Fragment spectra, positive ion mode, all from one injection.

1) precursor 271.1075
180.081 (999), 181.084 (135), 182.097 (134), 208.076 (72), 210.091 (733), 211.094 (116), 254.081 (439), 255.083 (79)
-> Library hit: 10,11-Dihydro-10,11-dihydroxycarbamazepine; C15H14N2O3; [M+H]+; NC(=O)N1c2ccccc2C(O)C(O)c2ccccc21. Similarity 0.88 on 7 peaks. Retention 280 s.
Peaks:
  254.081 C15H12NO3+ (loss of NH3)
  210.091 C14H12NO+ (loss of CH3NO2)
  208.076 C14H10NO+ (loss of CH5NO2)
  182.097 C13H12N+ (loss of C2H3NO3)
  180.081 C13H10N+ (loss of C2H5NO3)

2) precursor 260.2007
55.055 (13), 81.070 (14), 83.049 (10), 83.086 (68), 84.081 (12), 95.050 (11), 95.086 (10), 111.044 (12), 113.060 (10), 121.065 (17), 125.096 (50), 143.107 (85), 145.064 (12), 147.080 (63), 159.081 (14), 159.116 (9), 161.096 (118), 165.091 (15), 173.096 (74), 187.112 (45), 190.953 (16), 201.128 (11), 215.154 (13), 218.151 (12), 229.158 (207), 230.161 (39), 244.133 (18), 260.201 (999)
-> Ion formula C17H26NO+; adduct and structure open. Retention 272 s.
Peaks:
  260.201 C17H26NO+ (precursor)
  229.158 C16H21O+ (loss of CH5N)
  201.128 C14H17O+ (loss of C3H9N)
  187.112 C13H15O+ (loss of C4H11N)
  173.096 C12H13O+ (loss of C5H13N)
  161.096 C11H13O+ (loss of C6H13N)
  159.081 C11H11O+
  147.080 C10H11O+
  145.064 C10H9O+
  125.096 C8H13O+
  121.065 C8H9O+
  95.086 C7H11+
  95.050 C6H7O+
  84.081 C5H10N+
  83.086 C6H11+
  83.049 C5H7O+
  81.070 C6H9+
  55.055 C4H7+

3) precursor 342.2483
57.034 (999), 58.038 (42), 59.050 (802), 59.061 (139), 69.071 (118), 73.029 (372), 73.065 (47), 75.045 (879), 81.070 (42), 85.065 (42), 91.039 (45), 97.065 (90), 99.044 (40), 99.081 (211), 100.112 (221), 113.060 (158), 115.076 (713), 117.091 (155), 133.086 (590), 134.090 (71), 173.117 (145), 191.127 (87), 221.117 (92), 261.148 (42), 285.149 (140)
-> Ion formula C15H36NO7+; adduct and structure open. Retention 234 s.
Peaks:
  173.117 C9H17O3+
  133.086 C6H13O3+
  117.091 C6H13O2+
  115.076 C6H11O2+
  113.060 C6H9O2+
  99.081 C6H11O+
  99.044 C5H7O2+
  97.065 C6H9O+
  91.039 C3H7O3+
  85.065 C5H9O+
  81.070 C6H9+
  75.045 C3H7O2+
  73.065 C4H9O+
  73.029 C3H5O2+
  69.071 C5H9+
  59.050 C3H7O+
  57.034 C3H5O+

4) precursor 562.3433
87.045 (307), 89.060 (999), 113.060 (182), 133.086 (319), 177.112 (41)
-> Ion C24H52NO13+, likely [M+NH4]+ of C24H48O13; structure open. Retention 278 s.
Candidates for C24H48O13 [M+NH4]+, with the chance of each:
  COC(=O)CCOCCOCCOCCOCCOCCOCCOCCOCCOCCOCCO 40%
  O=C(O)CCCOCCOCCOCCOCCOCCOCCOCCOCCOCCOCCO (in silico) 4%
  none of these 56%
Peaks:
  177.112 C8H17O4+
  133.086 C6H13O3+
  113.060 C6H9O2+
  89.060 C4H9O2+
  87.045 C4H7O2+

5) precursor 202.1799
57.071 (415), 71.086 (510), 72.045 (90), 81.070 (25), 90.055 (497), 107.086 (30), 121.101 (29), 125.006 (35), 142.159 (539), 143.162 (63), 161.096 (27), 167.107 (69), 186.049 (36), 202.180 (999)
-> Ion C11H24NO2+, likely [M+H]+ of C11H23NO2; structure open. Class: Carboxylic acids and derivatives. Retention 284 s.
Peaks:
  202.180 C11H24NO2+ (precursor)
  142.159 C9H20N+ (loss of C2H4O2)
  121.101 C9H13+ (loss of C2H11NO2)
  107.086 C8H11+ (loss of C3H13NO2)
  90.055 C3H8NO2+
  81.070 C6H9+
  72.045 C3H6NO+
  71.086 C5H11+
  57.071 C4H9+

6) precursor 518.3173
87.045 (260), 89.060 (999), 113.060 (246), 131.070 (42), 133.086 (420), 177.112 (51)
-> Ion C22H48NO12+, likely [M+NH4]+ of C22H44O12; structure open. Retention 261 s.
Candidates, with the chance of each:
  COC(=O)CCOCCOCCOCCOCCOCCOCCOCCOCCOCCO as [M+NH4]+ 10%
  OCCOCCOCCOCCOCCOC=COCCOCCOCCOCCOCCO as [M+NH4]+ (in silico) 7%
  NOCCOCCOCCOCCOCCOCCOCCOCCOCCOCCOCCO as [M+H]+ 3%
  none of these 80%
Peaks:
  177.112 C8H17O4+
  133.086 C6H13O3+
  131.070 C6H11O3+
  113.060 C6H9O2+
  89.060 C4H9O2+
  87.045 C4H7O2+

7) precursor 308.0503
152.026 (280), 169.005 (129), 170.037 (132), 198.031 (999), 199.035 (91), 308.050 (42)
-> Clopidogrel carboxylic acid, O=C(O)C(c1ccccc1Cl)N1CCc2sccc2C1; C15H14ClNO2S, [M+H]+. No standard was run. Class: Carboxylic acids and derivatives. Retention 285 s.
Candidates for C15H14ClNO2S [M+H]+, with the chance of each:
  Clopidogrel carboxylic acid, O=C(O)C(c1ccccc1Cl)N1CCc2sccc2C1 98%
  none of these 2%
Peaks:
  308.050 C15H15ClNO2S+ (precursor)
  198.031 C9H9ClNO2+
  170.037 C8H9ClNO+
  169.005 C8H6ClO2+
  152.026 C8H7ClN+

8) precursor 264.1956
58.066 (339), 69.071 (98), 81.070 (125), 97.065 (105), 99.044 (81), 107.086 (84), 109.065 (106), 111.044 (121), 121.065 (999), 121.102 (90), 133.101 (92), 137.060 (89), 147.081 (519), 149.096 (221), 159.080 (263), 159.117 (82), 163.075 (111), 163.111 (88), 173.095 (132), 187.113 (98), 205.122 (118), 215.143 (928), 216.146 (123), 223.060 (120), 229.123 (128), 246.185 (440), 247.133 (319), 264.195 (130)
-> Ion formula C16H26NO2+; adduct and structure open. Retention 288 s.
Peaks:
  264.195 C16H26NO2+ (precursor)
  246.185 C16H24NO+ (loss of H2O)
  215.143 C15H19O+ (loss of CH7NO)
  205.122 C13H17O2+ (loss of C3H9N)
  187.113 C13H15O+ (loss of C3H11NO)
  163.111 C11H15O+
  163.075 C10H11O2+
  159.117 C12H15+
  149.096 C10H13O+
  147.081 C10H11O+
  137.060 C8H9O2+
  133.101 C10H13+
  121.102 C9H13+
  121.065 C8H9O+
  111.044 C6H7O2+
  109.065 C7H9O+
  107.086 C8H11+
  99.044 C5H7O2+
  97.065 C6H9O+
  81.070 C6H9+
  69.071 C5H9+

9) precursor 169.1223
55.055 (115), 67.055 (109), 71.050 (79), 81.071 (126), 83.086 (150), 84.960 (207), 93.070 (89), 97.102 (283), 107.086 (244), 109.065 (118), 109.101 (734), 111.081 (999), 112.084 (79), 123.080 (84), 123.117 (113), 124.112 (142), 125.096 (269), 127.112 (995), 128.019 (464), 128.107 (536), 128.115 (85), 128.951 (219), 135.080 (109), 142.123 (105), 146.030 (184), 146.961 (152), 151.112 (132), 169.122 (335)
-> Ion C10H17O2+, likely [M+H]+ of C10H16O2; structure open. Retention 273 s.
Peaks:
  169.122 C10H17O2+ (precursor)
  151.112 C10H15O+ (loss of H2O)
  135.080 C9H11O+ (loss of CH6O)
  127.112 C8H15O+ (loss of C2H2O)
  125.096 C8H13O+ (loss of C2H4O)
  123.117 C9H15+ (loss of CH2O2)
  123.080 C8H11O+ (loss of C2H6O)
  111.081 C7H11O+ (loss of C3H6O)
  109.101 C8H13+ (loss of C2H4O2)
  109.065 C7H9O+ (loss of C3H8O)
  107.086 C8H11+ (loss of C2H6O2)
  97.102 C7H13+ (loss of C3H4O2)
  93.070 C7H9+ (loss of C3H8O2)
  83.086 C6H11+ (loss of C4H6O2)
  81.071 C6H9+ (loss of C4H8O2)
  71.050 C4H7O+ (loss of C6H10O)
  67.055 C5H7+
  55.055 C4H7+

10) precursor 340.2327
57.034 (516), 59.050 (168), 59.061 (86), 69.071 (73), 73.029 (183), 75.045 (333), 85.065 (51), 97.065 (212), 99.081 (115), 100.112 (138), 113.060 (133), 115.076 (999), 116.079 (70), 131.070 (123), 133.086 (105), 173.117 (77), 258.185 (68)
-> Ion C15H34NO7+, likely [M+NH4]+ of C15H30O7; structure open. Retention 233 s.
Peaks:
  173.117 C9H17O3+
  133.086 C6H13O3+
  131.070 C6H11O3+
  115.076 C6H11O2+
  113.060 C6H9O2+
  99.081 C6H11O+
  97.065 C6H9O+
  85.065 C5H9O+
  75.045 C3H7O2+
  73.029 C3H5O2+
  69.071 C5H9+
  59.050 C3H7O+
  57.034 C3H5O+

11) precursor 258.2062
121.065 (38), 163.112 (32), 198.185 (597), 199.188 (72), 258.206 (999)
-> Ion formula C14H28NO3+; adduct and structure open. Retention 250 s.
Candidates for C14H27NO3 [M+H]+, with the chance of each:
  12-acetamidododecanoic acid, CC(=O)NCCCCCCCCCCCC(=O)O 11%
  CCCCCC1CCCC(CC(=O)O)N1CCO 10%
  none of these 79%
Peaks:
  258.206 C14H28NO3+ (precursor)
  198.185 C12H24NO+ (loss of C2H4O2)
  163.112 C11H15O+ (loss of C3H13NO2)
  121.065 C8H9O+

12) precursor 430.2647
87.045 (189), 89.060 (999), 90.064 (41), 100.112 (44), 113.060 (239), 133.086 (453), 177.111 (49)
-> Ion C18H40NO10+, likely [M+NH4]+ of C18H36O10; structure open. Class: Organooxygen compounds. Retention 224 s.
Candidates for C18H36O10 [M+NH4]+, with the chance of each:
  COC(=O)CCOCCOCCOCCOCCOCCOCCOCCO 10%
  O=C(O)CCCOCCOCCOCCOCCOCCOCCOCCO (in silico) 6%
  CC(=O)C(O)COCCOCCOCCOCCOCCOCCOCCO (in silico) 3%
  none of these 81%
Peaks:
  177.111 C8H17O4+
  133.086 C6H13O3+
  113.060 C6H9O2+
  89.060 C4H9O2+
  87.045 C4H7O2+

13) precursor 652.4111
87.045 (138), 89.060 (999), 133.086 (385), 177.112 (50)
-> Level 3: C28H58O15 | [M+NH4]+ | HO-PEG14-OH or isomer | OCCOCCOCCOCCOCCOCCOCCOCCOCCOCCOCCOCCOCCOCCO. Retention 268 s.
Peaks:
  177.112 C8H17O4+
  133.086 C6H13O3+
  89.060 C4H9O2+
  87.045 C4H7O2+

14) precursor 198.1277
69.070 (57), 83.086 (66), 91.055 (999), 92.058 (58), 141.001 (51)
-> Ion formula C14H16N+; adduct and structure open. Class: Benzene and substituted derivatives. Retention 225 s.
Peaks:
  91.055 C7H7+
  83.086 C6H11+
  69.070 C5H9+

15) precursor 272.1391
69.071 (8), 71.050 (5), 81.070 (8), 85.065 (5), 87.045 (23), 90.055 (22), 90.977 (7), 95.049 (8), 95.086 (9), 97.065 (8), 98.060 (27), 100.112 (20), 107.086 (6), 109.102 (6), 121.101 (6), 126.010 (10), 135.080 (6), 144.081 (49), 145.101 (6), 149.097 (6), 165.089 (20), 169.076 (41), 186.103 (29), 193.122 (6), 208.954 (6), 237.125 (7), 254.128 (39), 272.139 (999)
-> Ion C15H18N3O2+, likely [M+H]+ of C15H17N3O2; structure open. Retention 271 s.
Peaks:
  272.139 C15H18N3O2+ (precursor)
  254.128 C15H16N3O+ (loss of H2O)
  186.103 C11H12N3+ (loss of C4H6O2)
  169.076 C11H9N2+
  149.097 C10H13O+
  145.101 C11H13+
  144.081 C10H10N+
  135.080 C9H11O+
  121.101 C9H13+
  109.102 C8H13+
  107.086 C8H11+
  98.060 C5H8NO+
  97.065 C6H9O+
  95.086 C7H11+
  95.049 C6H7O+
  90.055 C3H8NO2+
  87.045 C4H7O2+
  85.065 C5H9O+
  81.070 C6H9+
  71.050 C4H7O+
  69.071 C5H9+

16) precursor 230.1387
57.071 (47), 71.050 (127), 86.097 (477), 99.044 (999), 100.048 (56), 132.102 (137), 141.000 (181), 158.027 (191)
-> Ion C11H20NO4+, likely [M+H]+ of C11H19NO4; structure open. Retention 263 s.
Candidates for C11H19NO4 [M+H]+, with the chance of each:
  4-methyl-2-(4-oxopentanoylamino)pentanoic acid, CC(=O)CCC(=O)NC(CC(C)C)C(=O)O 35%
  none of these 65%
Peaks:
  132.102 C6H14NO2+ (loss of C5H6O2)
  99.044 C5H7O2+
  86.097 C5H12N+
  71.050 C4H7O+
  57.071 C4H9+

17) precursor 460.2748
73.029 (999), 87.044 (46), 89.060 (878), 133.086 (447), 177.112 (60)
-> Ion C19H42NO11+, likely [M+NH4]+ of C19H38O11; structure open. Class: Carboxylic acids and derivatives. Retention 249 s.
Candidates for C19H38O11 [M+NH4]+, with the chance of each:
  O=COCCOCCOCCOCCOCCOCCOCCOCCOCCO (in silico) 21%
  none of these 79%
Peaks:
  177.112 C8H17O4+
  133.086 C6H13O3+
  89.060 C4H9O2+
  87.044 C4H7O2+
  73.029 C3H5O2+

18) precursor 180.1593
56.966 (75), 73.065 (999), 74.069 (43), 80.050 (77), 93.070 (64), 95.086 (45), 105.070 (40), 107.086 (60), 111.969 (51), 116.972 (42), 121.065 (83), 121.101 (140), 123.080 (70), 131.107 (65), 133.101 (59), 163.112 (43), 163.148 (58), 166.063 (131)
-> Ion C8H22NO3+, likely [M+NH4]+ of C8H18O3; structure open. Class: Organooxygen compounds. Retention 284 s.
Peaks:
  131.107 C7H15O2+ (loss of CH7NO)
  95.086 C7H11+ (loss of CH11NO3)
  93.070 C7H9+ (loss of CH13NO3)
  73.065 C4H9O+

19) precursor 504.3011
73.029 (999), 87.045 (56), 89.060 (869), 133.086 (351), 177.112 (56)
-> Ion C21H46NO12+, likely [M+NH4]+ of C21H42O12; structure open. Class: Carboxylic acids and derivatives. Retention 270 s.
Peaks:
  177.112 C8H17O4+
  133.086 C6H13O3+
  89.060 C4H9O2+
  87.045 C4H7O2+
  73.029 C3H5O2+

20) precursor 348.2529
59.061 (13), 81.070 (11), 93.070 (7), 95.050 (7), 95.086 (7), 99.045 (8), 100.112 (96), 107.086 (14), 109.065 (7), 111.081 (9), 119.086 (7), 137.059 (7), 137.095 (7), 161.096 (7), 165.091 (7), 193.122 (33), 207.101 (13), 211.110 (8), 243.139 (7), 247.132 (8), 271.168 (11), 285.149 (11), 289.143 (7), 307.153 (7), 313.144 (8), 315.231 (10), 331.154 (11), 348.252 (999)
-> Ion formula C21H34NO3+; adduct and structure open. Retention 251 s.
Peaks:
  348.252 C21H34NO3+ (precursor)
  207.101 C12H15O3+
  193.122 C12H17O2+
  165.091 C10H13O2+
  161.096 C11H13O+
  137.095 C9H13O+
  137.059 C8H9O2+
  119.086 C9H11+
  111.081 C7H11O+
  109.065 C7H9O+
  107.086 C8H11+
  99.045 C5H7O2+
  95.086 C7H11+
  95.050 C6H7O+
  93.070 C7H9+
  81.070 C6H9+

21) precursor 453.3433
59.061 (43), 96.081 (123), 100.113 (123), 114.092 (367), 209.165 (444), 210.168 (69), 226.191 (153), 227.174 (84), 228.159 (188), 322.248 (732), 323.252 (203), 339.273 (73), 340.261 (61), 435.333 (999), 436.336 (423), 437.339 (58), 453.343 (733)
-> Ion formula C24H45N4O4+; adduct and structure open. Class: Lactams. Retention 226 s.
Peaks:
  453.343 C24H45N4O4+ (precursor)
  435.333 C24H43N4O3+ (loss of H2O)
  322.248 C18H32N3O2+
  228.159 C12H22NO3+
  226.191 C12H24N3O+
  209.165 C12H21N2O+
  114.092 C6H12NO+
  100.113 C6H14N+
  96.081 C6H10N+
  59.061 C2H7N2+

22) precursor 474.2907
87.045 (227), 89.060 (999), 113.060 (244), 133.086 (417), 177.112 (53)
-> Ion C20H44NO11+, likely [M+NH4]+ of C20H40O11; structure open. Retention 243 s.
Candidates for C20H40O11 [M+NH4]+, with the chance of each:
  O=C(O)CCCOCCOCCOCCOCCOCCOCCOCCOCCO (in silico) 7%
  COC(=O)CCOCCOCCOCCOCCOCCOCCOCCOCCO 6%
  none of these 87%
Peaks:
  177.112 C8H17O4+
  133.086 C6H13O3+
  113.060 C6H9O2+
  89.060 C4H9O2+
  87.045 C4H7O2+

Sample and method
Study organism: Water
Preparation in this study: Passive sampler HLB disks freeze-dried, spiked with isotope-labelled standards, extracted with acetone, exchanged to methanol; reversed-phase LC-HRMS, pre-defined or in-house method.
Material: river water passive sampler extract
Method: in-house method, reversed-phase LC-HRMS
